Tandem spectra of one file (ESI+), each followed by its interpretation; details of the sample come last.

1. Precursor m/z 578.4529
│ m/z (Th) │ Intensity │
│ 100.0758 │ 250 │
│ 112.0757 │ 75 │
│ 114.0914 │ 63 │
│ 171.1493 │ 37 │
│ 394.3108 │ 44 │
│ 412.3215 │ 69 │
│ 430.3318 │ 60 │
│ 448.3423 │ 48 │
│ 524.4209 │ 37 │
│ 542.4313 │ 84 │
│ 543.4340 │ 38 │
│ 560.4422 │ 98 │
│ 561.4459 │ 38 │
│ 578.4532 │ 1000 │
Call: Ion C33H60N3O5+, likely [M+H]+ of C33H59N3O5; structure open. Likely class: Steroids and steroid derivatives. Confidence 0.98. RT = 208 s.
Possible structures for C33H59N3O5 [M+H]+ (probability): CC(=O)NCCCCNCCCNC(=O)CCC(C)C1CCC2C3C(O)C(O)C4CC(O)CCC4(C)C3CCC12C 12% | N-acetyl-spermidine-CA, CC(=O)NCCCCNCCCNC(=O)CCC(C)C1CCC2C3C(O)CC4CC(O)CCC4(C)C3CC(O)C12C 9% | CC(=O)NCCCNCCCCNC(=O)CCC(C)C1CCC2C3C(O)CC4CC(O)CCC4(C)C3CC(O)C12C (in silico) 3% | something else 76%
Peak assignments: 578.4532 C33H60N3O5+ (precursor) | 560.4422 C33H58N3O4+ (H2O lost) | 542.4313 C33H56N3O3+ (2 H2O lost) | 524.4209 C33H54N3O2+ (3 H2O lost) | 448.3423 C27H46NO4+ (C6H14N2O lost) | 430.3318 C27H44NO3+ (C6H16N2O2 lost) | 171.1493 C9H19N2O+ | 114.0914 C6H12NO+ | 112.0757 C6H10NO+ | 100.0758 C5H10NO+

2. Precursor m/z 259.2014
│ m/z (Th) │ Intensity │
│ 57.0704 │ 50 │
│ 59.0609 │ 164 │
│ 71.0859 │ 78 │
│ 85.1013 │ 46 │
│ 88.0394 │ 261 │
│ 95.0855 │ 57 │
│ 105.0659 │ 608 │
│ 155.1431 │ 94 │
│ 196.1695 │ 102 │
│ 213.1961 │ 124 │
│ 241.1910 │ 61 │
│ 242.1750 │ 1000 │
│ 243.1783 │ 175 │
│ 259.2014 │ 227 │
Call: Level 3: related to the [M+H]+ ion of Asn-C10:0, CCCCCCCCCC(=O)NC(CC(N)=O)C(=O)O, with -CO (-27.9949 Da). Ion C13H27N2O3+, neutral C13H26N2O3. Treat the relationship as a lead only. RT = 208 s.
Peak assignments: 259.2014 C13H27N2O3+ (precursor) | 242.1750 C13H24NO3+ (NH3 lost) | 155.1431 C10H19O+ (C3H8N2O2 lost) | 105.0659 C3H9N2O2+ (C10H18O lost) | 95.0855 C7H11+ (C6H16N2O3 lost) | 88.0394 C3H6NO2+ (C10H21NO lost) | 85.1013 C6H13+ (C7H14N2O3 lost) | 71.0859 C5H11+ (C8H16N2O3 lost) | 59.0609 C2H7N2+ | 57.0704 C4H9+

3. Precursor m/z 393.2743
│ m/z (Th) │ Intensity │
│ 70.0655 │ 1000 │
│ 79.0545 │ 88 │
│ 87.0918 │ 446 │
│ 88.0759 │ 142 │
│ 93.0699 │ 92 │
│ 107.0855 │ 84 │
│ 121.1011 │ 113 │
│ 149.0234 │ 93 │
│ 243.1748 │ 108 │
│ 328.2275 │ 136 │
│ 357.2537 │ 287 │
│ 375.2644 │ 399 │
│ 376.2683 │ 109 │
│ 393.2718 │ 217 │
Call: Ion C22H37N2O4+, likely [M+H]+ of C22H36N2O4; structure open. Confidence 0.84. RT = 213 s.
Peak assignments: 393.2718 C22H37N2O4+ (precursor) | 375.2644 C22H35N2O3+ (H2O lost) | 357.2537 C22H33N2O2+ (2 H2O lost) | 328.2275 C21H30NO2+ (CH7NO2 lost) | 243.1748 C17H23O+ (C5H14N2O3 lost) | 149.0234 C8H5O3+ | 121.1011 C9H13+ | 107.0855 C8H11+ | 93.0699 C7H9+ | 88.0759 C4H10NO+ | 87.0918 C4H11N2+ | 79.0545 C6H7+ | 70.0655 C4H8N+

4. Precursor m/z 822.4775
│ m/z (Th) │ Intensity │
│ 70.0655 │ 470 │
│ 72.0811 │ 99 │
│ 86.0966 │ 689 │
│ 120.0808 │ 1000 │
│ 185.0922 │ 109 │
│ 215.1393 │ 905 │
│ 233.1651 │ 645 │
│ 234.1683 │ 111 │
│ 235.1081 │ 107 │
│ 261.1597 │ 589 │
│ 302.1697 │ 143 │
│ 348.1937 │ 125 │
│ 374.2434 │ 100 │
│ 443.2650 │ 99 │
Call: Ion C43H64N7O9+, likely [M+H]+ of C43H63N7O9; structure open. Confidence 0.92. RT = 215 s.
Peak assignments: 374.2434 C21H32N3O3+ | 302.1697 C13H24N3O5+ | 261.1597 C15H21N2O2+ | 235.1081 C12H15N2O3+ | 233.1651 C14H21N2O+ | 215.1393 C10H19N2O3+ | 185.0922 C8H13N2O3+ | 86.0966 C5H12N+ | 72.0811 C4H10N+ | 70.0655 C4H8N+

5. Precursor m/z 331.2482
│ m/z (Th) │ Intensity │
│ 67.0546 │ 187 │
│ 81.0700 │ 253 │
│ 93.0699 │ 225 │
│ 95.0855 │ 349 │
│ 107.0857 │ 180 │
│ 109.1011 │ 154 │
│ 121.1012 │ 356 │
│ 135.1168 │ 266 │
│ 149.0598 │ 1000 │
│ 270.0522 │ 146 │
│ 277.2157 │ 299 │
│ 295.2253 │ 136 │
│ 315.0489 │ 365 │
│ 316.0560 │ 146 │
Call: Ion C18H35O5+, likely [M+H]+ of C18H34O5; structure open. Confidence 0.98. RT = 216 s.
Peak assignments: 295.2253 C18H31O3+ (2 H2O lost) | 277.2157 C18H29O2+ (3 H2O lost) | 149.0598 C9H9O2+ (C9H26O3 lost) | 135.1168 C10H15+ (C8H20O5 lost) | 121.1012 C9H13+ | 109.1011 C8H13+ | 107.0857 C8H11+ | 95.0855 C7H11+ | 93.0699 C7H9+ | 81.0700 C6H9+ | 67.0546 C5H7+

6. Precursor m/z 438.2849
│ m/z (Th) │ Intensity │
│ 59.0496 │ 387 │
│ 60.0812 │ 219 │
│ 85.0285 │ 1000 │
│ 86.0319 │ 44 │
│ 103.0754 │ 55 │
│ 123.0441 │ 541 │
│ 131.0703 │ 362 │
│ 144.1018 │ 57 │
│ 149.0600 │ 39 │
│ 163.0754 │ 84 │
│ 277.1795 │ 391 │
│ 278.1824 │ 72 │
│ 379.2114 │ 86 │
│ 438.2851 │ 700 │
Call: CAR 17:4;O2, C24H39NO6, [M+H]+; acylcarnitine by its class-specific fragments. RT = 221 s.
Peak assignments: 438.2851 C24H40NO6+ (precursor) | 379.2114 C21H31O6+ (C3H9N lost) | 277.1795 C17H25O3+ (C7H15NO3 lost) | 163.0754 C10H11O2+ | 144.1018 C7H14NO2+ | 131.0703 C6H11O3+ | 123.0441 C7H7O2+ | 103.0754 C5H11O2+ | 85.0285 C4H5O2+ | 60.0812 C3H10N+ | 59.0496 C3H7O+

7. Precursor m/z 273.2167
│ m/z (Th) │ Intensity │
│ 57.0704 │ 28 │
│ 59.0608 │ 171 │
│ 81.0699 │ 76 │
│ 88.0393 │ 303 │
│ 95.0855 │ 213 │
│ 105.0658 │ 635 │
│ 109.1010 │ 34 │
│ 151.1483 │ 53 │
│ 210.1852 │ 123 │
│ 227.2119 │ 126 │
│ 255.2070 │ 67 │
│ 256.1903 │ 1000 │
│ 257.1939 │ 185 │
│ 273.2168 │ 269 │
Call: Ion C14H29N2O3+, likely [M+H]+ of C14H28N2O3; structure open. Likely class: Carboxylic acids and derivatives. Confidence 0.99. RT = 224 s.
Peak assignments: 273.2168 C14H29N2O3+ (precursor) | 256.1903 C14H26NO3+ (NH3 lost) | 255.2070 C14H27N2O2+ (H2O lost) | 227.2119 C13H27N2O+ (CH2O2 lost) | 210.1852 C13H24NO+ (CH5NO2 lost) | 151.1483 C11H19+ (C3H10N2O3 lost) | 105.0658 C3H9N2O2+ (C11H20O lost) | 95.0855 C7H11+ (C7H18N2O3 lost) | 88.0393 C3H6NO2+ (C11H23NO lost) | 81.0699 C6H9+ (C8H20N2O3 lost) | 59.0608 C2H7N2+

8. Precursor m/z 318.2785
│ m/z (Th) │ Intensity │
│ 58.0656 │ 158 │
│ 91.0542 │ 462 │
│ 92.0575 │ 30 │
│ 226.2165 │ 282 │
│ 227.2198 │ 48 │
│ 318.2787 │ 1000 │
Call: Ion C21H36NO+, likely [M]+ of C21H36NO; structure open. Confidence 0.94. RT = 233 s.
Possible structures for C21H36NO [M]+ (probability): CC(=O)CCCCCCCCCC[N+](C)(C)Cc1ccccc1 (in silico) 23% | something else 77%
Peak assignments: 318.2787 C21H36NO+ (precursor) | 226.2165 C14H28NO+ (C7H8 lost) | 91.0542 C7H7+ | 58.0656 C3H8N+

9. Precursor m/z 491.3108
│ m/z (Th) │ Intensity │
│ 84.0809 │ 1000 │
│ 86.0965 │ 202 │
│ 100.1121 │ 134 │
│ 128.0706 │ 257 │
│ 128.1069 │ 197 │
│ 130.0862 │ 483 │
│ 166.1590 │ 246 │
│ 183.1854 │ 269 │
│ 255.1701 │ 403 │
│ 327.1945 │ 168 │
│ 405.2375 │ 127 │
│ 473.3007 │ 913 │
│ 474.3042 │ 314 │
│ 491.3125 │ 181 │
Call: Best ion formula, uncertain: C27H43N2O6+. Confidence 0.77. RT = 239 s.
Peak assignments: 491.3125 C27H43N2O6+ (precursor) | 473.3007 C27H41N2O5+ (H2O lost) | 405.2375 C22H33N2O5+ (C5H10O lost) | 327.1945 C21H27O3+ (C6H16N2O3 lost) | 255.1701 C13H23N2O3+ | 183.1854 C11H23N2+ | 166.1590 C11H20N+ | 130.0862 C6H12NO2+ | 128.1069 C7H14NO+ | 128.0706 C6H10NO2+ | 100.1121 C6H14N+ | 86.0965 C5H12N+ | 84.0809 C5H10N+

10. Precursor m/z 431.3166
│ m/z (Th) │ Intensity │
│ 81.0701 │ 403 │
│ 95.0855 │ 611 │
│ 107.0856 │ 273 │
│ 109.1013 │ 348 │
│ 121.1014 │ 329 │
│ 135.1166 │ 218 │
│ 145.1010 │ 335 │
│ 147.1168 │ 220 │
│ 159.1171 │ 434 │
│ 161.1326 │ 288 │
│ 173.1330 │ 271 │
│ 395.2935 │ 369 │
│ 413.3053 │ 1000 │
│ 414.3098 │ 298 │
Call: Ion formula C27H43O4+; adduct and structure open. Confidence 1.00. RT = 240 s.
Peak assignments: 413.3053 C27H41O3+ (H2O lost) | 395.2935 C27H39O2+ (2 H2O lost) | 173.1330 C13H17+ | 161.1326 C12H17+ | 159.1171 C12H15+ | 147.1168 C11H15+ | 145.1010 C11H13+ | 135.1166 C10H15+ | 121.1014 C9H13+ | 109.1013 C8H13+ | 107.0856 C8H11+ | 95.0855 C7H11+ | 81.0701 C6H9+

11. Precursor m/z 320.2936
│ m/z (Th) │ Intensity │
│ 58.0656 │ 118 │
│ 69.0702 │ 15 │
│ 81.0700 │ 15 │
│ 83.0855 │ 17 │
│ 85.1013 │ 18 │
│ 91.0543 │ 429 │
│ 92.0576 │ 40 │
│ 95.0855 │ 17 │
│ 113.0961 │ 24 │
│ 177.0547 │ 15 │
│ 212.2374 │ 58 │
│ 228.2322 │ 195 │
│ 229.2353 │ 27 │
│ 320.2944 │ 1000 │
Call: Ion C21H38NO+, likely [M]+ of C21H38NO; structure open. Confidence 0.93. RT = 245 s.
Possible structures for C21H38NO [M]+ (probability): benzyl-(12-hydroxydodecyl)-dimethylazanium, C[N+](C)(CCCCCCCCCCCCO)Cc1ccccc1 48% | benzyl-(2-hydroxydodecyl)-dimethylazanium, CCCCCCCCCCC(O)C[N+](C)(C)Cc1ccccc1 12% | benzyl-(11-hydroxydodecyl)-dimethylazanium, CC(O)CCCCCCCCCC[N+](C)(C)Cc1ccccc1 10% | something else 30%
Peak assignments: 320.2944 C21H38NO+ (precursor) | 228.2322 C14H30NO+ (C7H8 lost) | 212.2374 C14H30N+ (C7H8O lost) | 113.0961 C7H13O+ | 95.0855 C7H11+ | 91.0543 C7H7+ | 85.1013 C6H13+ | 58.0656 C3H8N+

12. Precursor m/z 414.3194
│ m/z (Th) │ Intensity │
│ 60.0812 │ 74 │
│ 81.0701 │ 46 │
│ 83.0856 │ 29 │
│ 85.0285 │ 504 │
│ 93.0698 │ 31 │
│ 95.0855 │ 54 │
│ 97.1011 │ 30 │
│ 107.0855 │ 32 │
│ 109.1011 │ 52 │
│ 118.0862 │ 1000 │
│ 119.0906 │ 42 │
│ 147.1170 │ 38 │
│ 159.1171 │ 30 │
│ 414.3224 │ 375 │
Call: Level 3: CAR 16:1;O | C23H43NO5 | [M+H]+. Only the carbons, unsaturation and extra oxygens of the chain are known. RT = 247 s.
Peak assignments: 414.3224 C23H44NO5+ (precursor) | 118.0862 C5H12NO2+ | 109.1011 C8H13+ | 95.0855 C7H11+ | 85.0285 C4H5O2+ | 81.0701 C6H9+ | 60.0812 C3H10N+

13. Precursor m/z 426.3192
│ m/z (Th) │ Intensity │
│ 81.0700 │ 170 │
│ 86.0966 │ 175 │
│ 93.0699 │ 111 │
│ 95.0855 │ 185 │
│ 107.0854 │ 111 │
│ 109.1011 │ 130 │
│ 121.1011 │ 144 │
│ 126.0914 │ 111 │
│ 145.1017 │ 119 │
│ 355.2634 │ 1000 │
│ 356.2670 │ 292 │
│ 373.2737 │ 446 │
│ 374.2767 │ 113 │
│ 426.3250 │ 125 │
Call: Ion formula C24H44NO5+; adduct and structure open. Likely class: Steroids and steroid derivatives. Confidence 1.00. RT = 254 s.
Peak assignments: 426.3250 C24H44NO5+ (precursor) | 373.2737 C24H37O3+ (2 H2O + NH3 lost) | 355.2634 C24H35O2+ (H9NO3 lost) | 145.1017 C11H13+ | 121.1011 C9H13+ | 109.1011 C8H13+ | 107.0854 C8H11+ | 95.0855 C7H11+ | 93.0699 C7H9+ | 81.0700 C6H9+

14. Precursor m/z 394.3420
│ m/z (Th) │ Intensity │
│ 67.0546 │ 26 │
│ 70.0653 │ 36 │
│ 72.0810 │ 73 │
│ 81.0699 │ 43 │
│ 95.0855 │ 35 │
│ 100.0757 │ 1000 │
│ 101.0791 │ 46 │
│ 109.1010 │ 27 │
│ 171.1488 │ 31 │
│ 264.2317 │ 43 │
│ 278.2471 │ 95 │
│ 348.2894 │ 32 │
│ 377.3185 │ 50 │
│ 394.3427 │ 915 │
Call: Ion C23H44N3O2+, likely [M+H]+ of C23H43N3O2; structure open. Confidence 0.95. RT = 254 s.
Possible structures for C23H43N3O2 [M+H]+ (probability): CCCCCC=CCC=CCCCC(=O)NCCCCNCCCNC(C)=O (in silico) 15% | something else 85%
Peak assignments: 394.3427 C23H44N3O2+ (precursor) | 377.3185 C23H41N2O2+ (NH3 lost) | 278.2471 C18H32NO+ (C5H12N2O lost) | 264.2317 C17H30NO+ (C6H14N2O lost) | 100.0757 C5H10NO+ | 81.0699 C6H9+ | 72.0810 C4H10N+

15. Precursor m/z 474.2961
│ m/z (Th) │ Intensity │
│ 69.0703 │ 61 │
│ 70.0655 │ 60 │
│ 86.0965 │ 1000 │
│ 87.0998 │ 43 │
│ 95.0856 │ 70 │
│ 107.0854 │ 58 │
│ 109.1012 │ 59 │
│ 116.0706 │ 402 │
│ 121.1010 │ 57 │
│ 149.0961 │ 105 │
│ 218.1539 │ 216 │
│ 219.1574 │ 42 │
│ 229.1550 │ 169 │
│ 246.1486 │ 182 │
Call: Ion formula C26H40N3O5+; adduct and structure open. Likely class: Carboxylic acids and derivatives. Confidence 0.95. RT = 255 s.
Peak assignments: 246.1486 C15H20NO2+ | 229.1550 C11H21N2O3+ | 218.1539 C14H20NO+ | 149.0961 C10H13O+ | 121.1010 C9H13+ | 116.0706 C5H10NO2+ | 109.1012 C8H13+ | 107.0854 C8H11+ | 95.0856 C7H11+ | 86.0965 C5H12N+ | 70.0655 C4H8N+ | 69.0703 C5H9+

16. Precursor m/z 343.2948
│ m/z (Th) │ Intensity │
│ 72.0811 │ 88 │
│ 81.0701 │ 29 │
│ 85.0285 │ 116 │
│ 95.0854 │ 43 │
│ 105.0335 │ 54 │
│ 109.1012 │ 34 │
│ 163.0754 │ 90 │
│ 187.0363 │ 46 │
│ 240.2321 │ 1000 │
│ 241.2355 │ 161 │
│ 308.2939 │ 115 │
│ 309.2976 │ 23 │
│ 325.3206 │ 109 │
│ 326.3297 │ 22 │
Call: Formula C19H39N2O3, ion [M]+. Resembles Lauramidopropyl betaine (CCCCCCCCCCCC(=O)NCCC[N+](C)(C)CC(=O)O) but not peak for peak; possibly an isomer. Chain isomers are possible. RT = 256 s.
Peak assignments: 240.2321 C15H30NO+ (C4H9NO2 lost) | 109.1012 C8H13+ | 95.0854 C7H11+

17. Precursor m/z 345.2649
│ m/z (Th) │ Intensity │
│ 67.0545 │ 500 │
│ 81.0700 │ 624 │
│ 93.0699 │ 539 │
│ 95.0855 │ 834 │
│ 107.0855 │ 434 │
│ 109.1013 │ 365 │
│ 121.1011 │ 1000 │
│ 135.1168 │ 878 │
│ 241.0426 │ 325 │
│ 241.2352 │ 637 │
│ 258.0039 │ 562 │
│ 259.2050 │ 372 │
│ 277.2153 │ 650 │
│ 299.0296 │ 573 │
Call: Ion C19H37O5+, likely [M+H]+ of C19H36O5; structure open. Confidence 0.95. RT = 257 s.
Peak assignments: 277.2153 C18H29O2+ (CH8O3 lost) | 259.2050 C18H27O+ (CH10O4 lost) | 135.1168 C10H15+ | 121.1011 C9H13+ | 109.1013 C8H13+ | 107.0855 C8H11+ | 95.0855 C7H11+ | 93.0699 C7H9+ | 81.0700 C6H9+ | 67.0545 C5H7+

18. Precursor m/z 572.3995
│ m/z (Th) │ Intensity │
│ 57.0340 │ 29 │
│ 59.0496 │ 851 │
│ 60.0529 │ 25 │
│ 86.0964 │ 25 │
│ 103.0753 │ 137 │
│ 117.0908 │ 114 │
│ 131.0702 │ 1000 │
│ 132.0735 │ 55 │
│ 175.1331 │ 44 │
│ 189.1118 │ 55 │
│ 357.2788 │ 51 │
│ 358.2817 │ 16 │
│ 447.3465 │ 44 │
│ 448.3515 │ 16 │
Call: Ion C27H58NO11+, likely [M+NH4]+ of C27H54O11; structure open. Confidence 0.98. RT = 258 s.
Possible structures for C27H54O11 [M+NH4]+ (probability): CC(O)COC(C)COC(C)COC(C)COC(C)COC(C)COC(C)COC(C)COC(C)C(=O)O (in silico) 10% | CC(O)COC(C)COC(C)COC(C)C(=O)OC(C)COC(C)COC(C)COC(C)COC(C)CO 8% | CC(O)COC(C)COC(C)COC(C)COC(C)COC(C)COC(C)COC(C)COCCC(=O)O 7% | something else 75%
Peak assignments: 189.1118 C9H17O4+ | 175.1331 C9H19O3+ | 131.0702 C6H11O3+ | 117.0908 C6H13O2+ | 103.0753 C5H11O2+ | 59.0496 C3H7O+

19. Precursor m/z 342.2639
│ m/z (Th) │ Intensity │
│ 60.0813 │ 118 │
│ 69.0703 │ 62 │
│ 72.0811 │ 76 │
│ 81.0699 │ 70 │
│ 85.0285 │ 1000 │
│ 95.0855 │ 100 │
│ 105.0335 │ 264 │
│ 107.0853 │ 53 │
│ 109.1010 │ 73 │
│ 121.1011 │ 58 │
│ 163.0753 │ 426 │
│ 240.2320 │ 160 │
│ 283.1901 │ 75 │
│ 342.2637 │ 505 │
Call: [M+H]+ of CAR 12:1, C19H35NO4 (rule-based lipid annotation). The chain is known only by its carbons and double bonds. RT = 261 s.
Peak assignments: 342.2637 C19H36NO4+ (precursor) | 283.1901 C16H27O4+ (C3H9N lost) | 240.2320 C15H30NO+ (C4H6O3 lost) | 163.0753 C10H11O2+ (C9H25NO2 lost) | 121.1011 C9H13+ | 109.1010 C8H13+ | 107.0853 C8H11+ | 105.0335 C7H5O+ | 95.0855 C7H11+ | 85.0285 C4H5O2+ | 81.0699 C6H9+ | 72.0811 C4H10N+ | 69.0703 C5H9+ | 60.0813 C3H10N+

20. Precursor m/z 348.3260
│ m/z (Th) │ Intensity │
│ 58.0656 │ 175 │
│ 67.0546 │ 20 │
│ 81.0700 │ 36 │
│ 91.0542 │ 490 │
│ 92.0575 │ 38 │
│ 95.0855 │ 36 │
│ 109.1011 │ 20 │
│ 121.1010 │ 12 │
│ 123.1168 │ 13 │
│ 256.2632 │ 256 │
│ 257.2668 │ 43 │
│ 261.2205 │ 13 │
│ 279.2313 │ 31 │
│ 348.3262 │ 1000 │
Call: Ion C23H42NO+, likely [M]+ of C23H42NO; structure open. Confidence 0.91. RT = 261 s.
Possible structures for C23H42NO [M]+ (probability): CCCCCCCCCCCCC(O)C[N+](C)(C)Cc1ccccc1 (in silico) 8% | CC(O)CCCCCCCCCCCC[N+](C)(C)Cc1ccccc1 (in silico) 3% | something else 89%
Peak assignments: 348.3262 C23H42NO+ (precursor) | 256.2632 C16H34NO+ (C7H8 lost) | 95.0855 C7H11+ | 91.0542 C7H7+ | 81.0700 C6H9+ | 67.0546 C5H7+ | 58.0656 C3H8N+

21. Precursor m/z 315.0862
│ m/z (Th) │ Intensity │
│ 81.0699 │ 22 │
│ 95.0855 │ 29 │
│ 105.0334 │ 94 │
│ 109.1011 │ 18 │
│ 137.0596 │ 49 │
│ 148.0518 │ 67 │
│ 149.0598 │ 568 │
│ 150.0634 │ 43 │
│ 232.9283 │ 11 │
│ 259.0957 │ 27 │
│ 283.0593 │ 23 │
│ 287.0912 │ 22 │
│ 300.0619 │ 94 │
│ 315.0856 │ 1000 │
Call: Ion C17H15O6+, likely [M+H]+ of C17H14O6; structure open. Confidence 0.98. RT = 262 s.
Possible structures for C17H14O6 [M+H]+ (probability): COc1ccc(C=C2Oc3c(ccc(O)c3O)C2=O)c(OC)c1 6% | COc1ccc(C=C2Oc3cc(O)cc(O)c3C2=O)c(OC)c1 5% | something else 89%
Peak assignments: 315.0856 C17H15O6+ (precursor) | 259.0957 C15H15O4+ (C2O2 lost) | 149.0598 C9H9O2+ (C8H6O4 lost) | 137.0596 C8H9O2+ (C9H6O4 lost) | 105.0334 C7H5O+

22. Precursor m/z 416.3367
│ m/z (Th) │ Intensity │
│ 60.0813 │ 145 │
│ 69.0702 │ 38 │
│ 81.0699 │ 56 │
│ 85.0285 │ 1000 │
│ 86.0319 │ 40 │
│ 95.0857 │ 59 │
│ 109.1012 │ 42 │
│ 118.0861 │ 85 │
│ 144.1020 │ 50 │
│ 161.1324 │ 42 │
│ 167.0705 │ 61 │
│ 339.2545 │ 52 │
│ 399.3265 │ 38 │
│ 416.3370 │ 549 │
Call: [M+H]+ of CAR 16:0;O, C23H45NO5 (rule-based lipid annotation). The places of the oxygens and of any double bond are not determined. RT = 262 s.
Peak assignments: 416.3370 C23H46NO5+ (precursor) | 339.2545 C20H35O4+ (C3H11NO lost) | 167.0705 C9H11O3+ | 161.1324 C12H17+ | 144.1020 C7H14NO2+ | 118.0861 C5H12NO2+ | 109.1012 C8H13+ | 95.0857 C7H11+ | 85.0285 C4H5O2+ | 81.0699 C6H9+ | 60.0813 C3H10N+

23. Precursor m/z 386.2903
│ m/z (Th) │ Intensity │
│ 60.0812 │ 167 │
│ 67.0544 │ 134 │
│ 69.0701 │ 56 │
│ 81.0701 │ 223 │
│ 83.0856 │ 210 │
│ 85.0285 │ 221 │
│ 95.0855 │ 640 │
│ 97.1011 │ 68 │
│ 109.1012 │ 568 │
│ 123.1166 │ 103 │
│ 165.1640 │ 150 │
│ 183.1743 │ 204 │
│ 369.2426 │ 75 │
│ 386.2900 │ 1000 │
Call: Ion formula C21H40NO5+; adduct and structure open. Confidence 1.00. RT = 264 s.
Peak assignments: 386.2900 C21H40NO5+ (precursor) | 183.1743 C12H23O+ | 165.1640 C12H21+ | 123.1166 C9H15+ | 109.1012 C8H13+ | 97.1011 C7H13+ | 95.0855 C7H11+ | 85.0285 C4H5O2+ | 83.0856 C6H11+ | 81.0701 C6H9+ | 69.0701 C5H9+ | 67.0544 C5H7+ | 60.0812 C3H10N+

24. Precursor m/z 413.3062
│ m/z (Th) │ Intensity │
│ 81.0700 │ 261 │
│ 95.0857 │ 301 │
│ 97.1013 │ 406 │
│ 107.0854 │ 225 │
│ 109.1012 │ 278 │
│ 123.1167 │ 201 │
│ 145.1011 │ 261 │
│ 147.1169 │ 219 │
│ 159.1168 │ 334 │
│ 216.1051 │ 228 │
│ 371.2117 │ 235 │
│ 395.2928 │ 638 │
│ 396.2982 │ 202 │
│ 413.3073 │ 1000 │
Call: Ion formula C27H41O3+; adduct and structure open. Confidence 1.00. RT = 266 s.
Peak assignments: 413.3073 C27H41O3+ (precursor) | 395.2928 C27H39O2+ (H2O lost) | 159.1168 C12H15+ | 147.1169 C11H15+ | 145.1011 C11H13+ | 123.1167 C9H15+ | 109.1012 C8H13+ | 107.0854 C8H11+ | 97.1013 C7H13+ | 95.0857 C7H11+ | 81.0700 C6H9+

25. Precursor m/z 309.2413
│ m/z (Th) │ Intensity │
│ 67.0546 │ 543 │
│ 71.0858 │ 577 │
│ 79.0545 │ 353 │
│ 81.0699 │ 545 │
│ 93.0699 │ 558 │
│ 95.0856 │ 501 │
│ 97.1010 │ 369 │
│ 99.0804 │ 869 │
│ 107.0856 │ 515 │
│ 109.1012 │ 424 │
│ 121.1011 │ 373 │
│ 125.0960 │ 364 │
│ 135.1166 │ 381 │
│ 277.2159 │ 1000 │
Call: Ion formula C19H33O3+; adduct and structure open. Confidence 1.00. RT = 269 s.
Peak assignments: 277.2159 C18H29O2+ (CH4O lost) | 135.1166 C10H15+ (C9H18O3 lost) | 125.0960 C8H13O+ (C11H20O2 lost) | 121.1011 C9H13+ (C10H20O3 lost) | 109.1012 C8H13+ | 107.0856 C8H11+ | 99.0804 C6H11O+ | 97.1010 C7H13+ | 95.0856 C7H11+ | 93.0699 C7H9+ | 81.0699 C6H9+ | 79.0545 C6H7+ | 71.0858 C5H11+ | 67.0546 C5H7+

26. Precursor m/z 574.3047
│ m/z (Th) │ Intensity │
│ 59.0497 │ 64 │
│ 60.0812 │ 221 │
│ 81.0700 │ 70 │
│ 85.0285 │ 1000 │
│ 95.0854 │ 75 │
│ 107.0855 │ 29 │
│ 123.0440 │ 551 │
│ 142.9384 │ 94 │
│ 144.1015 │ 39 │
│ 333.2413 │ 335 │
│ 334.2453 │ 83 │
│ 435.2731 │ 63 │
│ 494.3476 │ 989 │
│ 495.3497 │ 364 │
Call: Ion C28H48NO9S+, likely [M+H]+ of C28H47NO9S; structure open. Confidence 0.96. RT = 271 s.
Possible structures for C28H47NO9S [M+H]+ (probability): C[N+](C)(C)CC(CC(=O)[O-])OC(=O)CCCCCCCCCCCCCCc1cc(O)cc(OS(=O)(=O)O)c1 (in silico) 22% | something else 78%
Peak assignments: 494.3476 C28H48NO6+ (SO3 lost) | 435.2731 C25H39O6+ (C3H9NO3S lost) | 333.2413 C21H33O3+ | 123.0440 C7H7O2+ | 95.0854 C7H11+ | 85.0285 C4H5O2+ | 81.0700 C6H9+ | 60.0812 C3H10N+ | 59.0497 C3H7O+

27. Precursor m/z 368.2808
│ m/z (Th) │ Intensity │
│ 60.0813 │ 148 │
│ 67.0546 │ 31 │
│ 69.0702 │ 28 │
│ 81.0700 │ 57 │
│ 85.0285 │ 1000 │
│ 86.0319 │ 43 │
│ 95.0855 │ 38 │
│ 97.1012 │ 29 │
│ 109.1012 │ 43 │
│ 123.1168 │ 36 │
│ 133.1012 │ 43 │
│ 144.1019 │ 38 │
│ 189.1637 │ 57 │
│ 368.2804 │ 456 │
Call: Ion formula C21H38NO4+; adduct and structure open. Confidence 1.00. RT = 275 s.
Peak assignments: 368.2804 C21H38NO4+ (precursor) | 189.1637 C14H21+ (C7H17NO4 lost) | 133.1012 C10H13+ | 109.1012 C8H13+ | 85.0285 C4H5O2+ | 81.0700 C6H9+ | 60.0813 C3H10N+

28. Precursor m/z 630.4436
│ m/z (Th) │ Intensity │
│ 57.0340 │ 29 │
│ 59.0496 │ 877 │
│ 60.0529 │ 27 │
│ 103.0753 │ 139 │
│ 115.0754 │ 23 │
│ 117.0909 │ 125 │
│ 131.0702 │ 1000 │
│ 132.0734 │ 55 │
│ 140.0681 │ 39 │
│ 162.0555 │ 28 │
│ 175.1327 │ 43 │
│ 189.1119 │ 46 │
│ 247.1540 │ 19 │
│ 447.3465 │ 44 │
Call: Ion C30H64NO12+, likely [M+NH4]+ of C30H60O12; structure open. Confidence 0.95. RT = 276 s.
Possible structures for C30H60O12 [M+NH4]+ (probability): CC(O)COC(C)COC(C)COC(C)COC(C)COC(C)COC(C)COC(C)COC(C)COC(C)C(=O)O (in silico) 11% | CC(O)COC(C)COC(C)COC(C)COC(C)COC(C)COC(C)COC(C)COC(C)COCCC(=O)O 4% | something else 85%
Peak assignments: 189.1119 C9H17O4+ | 175.1327 C9H19O3+ | 131.0702 C6H11O3+ | 117.0909 C6H13O2+ | 103.0753 C5H11O2+ | 59.0496 C3H7O+

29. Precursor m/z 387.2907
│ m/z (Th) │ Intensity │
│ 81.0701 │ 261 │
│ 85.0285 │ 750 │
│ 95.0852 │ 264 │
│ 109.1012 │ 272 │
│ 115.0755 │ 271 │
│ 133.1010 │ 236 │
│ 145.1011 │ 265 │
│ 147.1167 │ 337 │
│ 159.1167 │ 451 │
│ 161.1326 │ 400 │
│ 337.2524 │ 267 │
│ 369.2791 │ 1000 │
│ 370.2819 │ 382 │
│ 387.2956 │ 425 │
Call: Ion formula C25H39O3+; adduct and structure open. Confidence 1.00. RT = 277 s.
Peak assignments: 369.2791 C25H37O2+ (H2O lost) | 337.2524 C24H33O+ (CH6O2 lost) | 161.1326 C12H17+ | 159.1167 C12H15+ | 147.1167 C11H15+ | 145.1011 C11H13+ | 133.1010 C10H13+ | 115.0755 C6H11O2+ | 109.1012 C8H13+ | 95.0852 C7H11+ | 85.0285 C4H5O2+ | 81.0701 C6H9+

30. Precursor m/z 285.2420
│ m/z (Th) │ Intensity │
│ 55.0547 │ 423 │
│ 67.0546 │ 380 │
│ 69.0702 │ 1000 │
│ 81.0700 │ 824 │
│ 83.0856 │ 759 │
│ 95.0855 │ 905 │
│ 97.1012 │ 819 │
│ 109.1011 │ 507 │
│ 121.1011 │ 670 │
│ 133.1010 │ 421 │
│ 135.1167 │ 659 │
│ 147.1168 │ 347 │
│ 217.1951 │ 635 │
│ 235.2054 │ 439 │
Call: Ion formula C17H33O3+; adduct and structure open. Confidence 1.00. RT = 279 s.
Peak assignments: 235.2054 C16H27O+ (CH6O2 lost) | 217.1951 C16H25+ (CH8O3 lost) | 147.1168 C11H15+ (C6H18O3 lost) | 135.1167 C10H15+ (C7H18O3 lost) | 133.1010 C10H13+ (C7H20O3 lost) | 121.1011 C9H13+ (C8H20O3 lost) | 109.1011 C8H13+ (C9H20O3 lost) | 97.1012 C7H13+ (C10H20O3 lost) | 95.0855 C7H11+ (C10H22O3 lost) | 83.0856 C6H11+ | 81.0700 C6H9+ | 69.0702 C5H9+ | 67.0546 C5H7+ | 55.0547 C4H7+

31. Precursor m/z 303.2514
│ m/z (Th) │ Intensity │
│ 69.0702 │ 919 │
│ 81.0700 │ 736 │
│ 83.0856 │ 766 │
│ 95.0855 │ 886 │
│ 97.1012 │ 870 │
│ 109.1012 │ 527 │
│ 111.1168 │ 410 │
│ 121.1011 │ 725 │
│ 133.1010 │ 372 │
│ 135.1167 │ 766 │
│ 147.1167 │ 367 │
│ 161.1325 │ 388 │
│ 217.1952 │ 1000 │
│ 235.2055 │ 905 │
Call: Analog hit: Nephrosteranic acid | CCCCCCCCCCCC1OC(=O)C(C)C1C(=O)O | [M+H]+ | delta +4.0313 | +H4. Formula C17H34O4, [M+H]+. The formula is firmer than the structure. RT = 280 s.
Peak assignments: 235.2055 C16H27O+ (CH8O3 lost) | 217.1952 C16H25+ (CH10O4 lost) | 161.1325 C12H17+ (C5H18O4 lost) | 147.1167 C11H15+ (C6H20O4 lost) | 135.1167 C10H15+ (C7H20O4 lost) | 133.1010 C10H13+ (C7H22O4 lost) | 121.1011 C9H13+ (C8H22O4 lost) | 111.1168 C8H15+ (C9H20O4 lost) | 109.1012 C8H13+ (C9H22O4 lost) | 97.1012 C7H13+ | 95.0855 C7H11+ | 83.0856 C6H11+ | 81.0700 C6H9+ | 69.0702 C5H9+

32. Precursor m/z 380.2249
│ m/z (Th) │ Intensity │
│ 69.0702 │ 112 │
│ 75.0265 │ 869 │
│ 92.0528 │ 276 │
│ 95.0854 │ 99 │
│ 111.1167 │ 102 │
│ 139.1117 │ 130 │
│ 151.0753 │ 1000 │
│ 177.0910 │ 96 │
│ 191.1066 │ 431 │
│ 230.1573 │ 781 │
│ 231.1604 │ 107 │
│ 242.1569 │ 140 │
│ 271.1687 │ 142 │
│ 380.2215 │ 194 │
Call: Ion C21H34NO3S+, likely [M+H]+ of C21H33NO3S; structure open. Confidence 0.99. RT = 283 s.
Possible structures for C21H33NO3S [M+H]+ (probability): CSCCNC(=O)C(C)CCCC1(C)CCc2cc(O)c(C)c(C)c2O1 (in silico) 21% | something else 79%
Peak assignments: 380.2215 C21H34NO3S+ (precursor) | 271.1687 C18H23O2+ (C3H11NOS lost) | 242.1569 C13H24NOS+ (C8H10O2 lost) | 230.1573 C12H24NOS+ (C9H10O2 lost) | 191.1066 C12H15O2+ (C9H19NOS lost) | 177.0910 C11H13O2+ | 151.0753 C9H11O2+ | 139.1117 C9H15O+ | 111.1167 C8H15+ | 95.0854 C7H11+ | 92.0528 C3H10NS+ | 75.0265 C3H7S+ | 69.0702 C5H9+

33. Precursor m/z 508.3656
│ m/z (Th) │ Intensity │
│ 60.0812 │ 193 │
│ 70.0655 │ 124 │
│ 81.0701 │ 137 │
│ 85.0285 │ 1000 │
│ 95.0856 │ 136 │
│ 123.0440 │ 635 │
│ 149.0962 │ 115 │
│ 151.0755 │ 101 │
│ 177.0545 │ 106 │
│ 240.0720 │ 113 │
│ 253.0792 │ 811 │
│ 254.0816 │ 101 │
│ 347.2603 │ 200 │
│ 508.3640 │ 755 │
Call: Fragments are those of a acylcarnitine. Mass fits CAR 22:4;O2, C29H49NO6, as [M+H]+. RT = 287 s.
Peak assignments: 508.3640 C29H50NO6+ (precursor) | 347.2603 C22H35O3+ (C7H15NO3 lost) | 177.0545 C10H9O3+ | 151.0755 C9H11O2+ | 149.0962 C10H13O+ | 123.0440 C7H7O2+ | 95.0856 C7H11+ | 85.0285 C4H5O2+ | 81.0701 C6H9+ | 70.0655 C4H8N+ | 60.0812 C3H10N+

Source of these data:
Source: Mus musculus
Instrument: Q Exactive
Sample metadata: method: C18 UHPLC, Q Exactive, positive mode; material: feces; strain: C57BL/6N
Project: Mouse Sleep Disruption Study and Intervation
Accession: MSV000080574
